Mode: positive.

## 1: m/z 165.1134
strong (>30%): 83.0608 [C4H7N2+ (C4H6N2 lost)] 124.0870 [C6H10N3+ (C2H3N lost)] 125.0822 [C5H9N4+ (C3H4 lost)] 148.0867 [C8H10N3+ (NH3 lost)] 165.1136 [precursor]
medium (5-30%): 54.0346 [C3H4N+] 81.0452 [C4H5N2+ (C4H8N2 lost)] 107.0606 [C6H7N2+ (C2H6N2 lost)] 122.0713 [C6H8N3+ (C2H5N lost)] 163.0977
Assignment: Composition C8H13N4+; not identified further. It comes off at 331 s.

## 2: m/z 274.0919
strong (>30%): 121.0285 [C7H5O2+] 167.0338 [C8H7O4+] 274.0916 [precursor]
medium (5-30%): 60.0451 [C2H6NO+] 150.0549 [C8H8NO2+] 151.0389 [C8H7O3+] 179.0338 [C9H7O4+ (C2H9NO3 lost)] 196.0603 [C9H10NO4+ (C2H6O3 lost)] 197.0444 [C9H9O5+ (C2H7NO2 lost)] 232.0813 [C9H14NO6+ (C2H2O lost)]
Assignment: Composition C11H16NO7+; not identified further. It comes off at 349 s.

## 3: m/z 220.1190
strong (>30%): 95.0608 [C5H7N2+] 110.0715 [C5H8N3+] 112.0872 [C5H10N3+] 136.0870 [C7H10N3+ (C3H4N2O lost)] 137.0821 [C6H9N4+ (C4H5NO lost)] 177.1134 178.1084 [C8H12N5+ (C2H2O lost)] 218.1068 218.1402 220.1190 [precursor]
Assignment: Ion formula probably C10H14N5O+. It comes off at 327 s.

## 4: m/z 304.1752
strong (>30%): 113.0599 [C6H9O2+]
medium (5-30%): 57.9355 69.0341 [C4H5O+] 112.0508 114.0634 124.0393 [C6H6NO2+] 208.8829 238.8781 240.8754 244.0811
Assignment: Composition C14H26NO6+; not identified further. Likely class: Carboxylic acids and derivatives. It comes off at 347 s.

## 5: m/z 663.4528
strong (>30%): 57.0706 327.0774 [C18H16O4P+] 383.1399 [C22H24O4P+] 439.2025 [C26H32O4P+] 495.2654 [C30H40O4P+] 551.3285 [C34H48O4P+] 607.3907 [C38H56O4P+ (C4H8 lost)]
medium (5-30%): 251.0462 552.3318 608.3940
Assignment: C42H63O4P, [M+H]+: Tris(2,4-di-tert-butylphenyl)phosphate or an isomer (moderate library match). CC(C)(C)c1ccc(OP(=O)(Oc2ccc(C(C)(C)C)cc2C(C)(C)C)Oc2ccc(C(C)(C)C)cc2C(C)(C)C)c(C(C)(C)C)c1. It comes off at 326 s.

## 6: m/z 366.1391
strong (>30%): 126.0550 [C6H8NO2+] 138.0549 [C7H8NO2+] 144.0655 [C6H10NO3+] 186.0760 [C8H12NO4+] 204.0865 [C8H14NO5+]
medium (5-30%): 60.0451 [C2H6NO+] 70.0658 [C4H8N+] 84.0449 [C4H6NO+] 96.0447 [C5H6NO+] 168.0653 [C8H10NO3+]
Assignment: Composition C14H24NO10+; not identified further. It comes off at 338 s.

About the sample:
MS platform: Q Exactive
Study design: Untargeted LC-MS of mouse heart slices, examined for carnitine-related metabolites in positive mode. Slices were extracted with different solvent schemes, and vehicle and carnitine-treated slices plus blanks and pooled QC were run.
Method: C8 column, positive mode, Q Exactive
Run type: blank
Project: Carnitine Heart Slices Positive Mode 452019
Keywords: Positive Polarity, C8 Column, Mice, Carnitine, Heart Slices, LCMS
